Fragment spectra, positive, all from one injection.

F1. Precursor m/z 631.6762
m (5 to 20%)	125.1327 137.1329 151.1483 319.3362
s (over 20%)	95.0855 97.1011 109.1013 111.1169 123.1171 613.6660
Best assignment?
C44H87O+; most likely C44H86O as [M+H]+. No structure assigned. Eluted at 4430 s.
Peaks: 613.6660: C44H85+ (loss of H2O); 319.3362: C23H43+; 151.1483: C11H19+; 137.1329: C10H17+; 125.1327: C9H17+; 123.1171: C9H15+; 111.1169: C8H15+; 109.1013: C8H13+; 97.1011: C7H13+; 95.0855: C7H11+
Structure candidates for C44H86O [M+H]+, most likely first: CCCCCCCCC=CCCCCCCCCCCCCC(O)CCCCCCCCCCCC=CCCCCCCCC (in silico) 0.08; CCCCCCCCC=CCCCCCCCCCCCCCC(=O)CCCCCCCCCCCCCCCCCCCC (in silico) 0.03; other 0.89

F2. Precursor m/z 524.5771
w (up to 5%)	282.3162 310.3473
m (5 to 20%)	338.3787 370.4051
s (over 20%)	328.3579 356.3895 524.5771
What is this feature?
Ion formula C35H74NO+; adduct and structure open. Class: Organonitrogen compounds. Eluted at 4352 s.
Peaks: 524.5771: C35H74NO+ (precursor); 370.4051: C24H52NO+; 356.3895: C23H50NO+; 338.3787: C23H48N+; 328.3579: C21H46NO+

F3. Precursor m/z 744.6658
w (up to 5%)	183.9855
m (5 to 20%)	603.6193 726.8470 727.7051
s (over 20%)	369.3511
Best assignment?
[M+NH4]+ of CE 24:5, C51H82O2 (rule-based lipid annotation). Eluted at 4390 s.
Peaks: 369.3511: C27H45+

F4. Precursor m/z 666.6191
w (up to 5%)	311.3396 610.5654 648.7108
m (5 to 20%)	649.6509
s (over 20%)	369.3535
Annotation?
cholesteryl ester; CE 18:2; C45H76O2; [M+NH4]+. The chain is known only by its carbons and double bonds. Eluted at 4359 s.
Peaks: 369.3535: C27H45+

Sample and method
Species: Homo sapiens
Instrument: LTQ Orbitrap Velos
Treatment: mock infection (no virus)
Time: 24 h
Material: primary lung fibroblasts
Method: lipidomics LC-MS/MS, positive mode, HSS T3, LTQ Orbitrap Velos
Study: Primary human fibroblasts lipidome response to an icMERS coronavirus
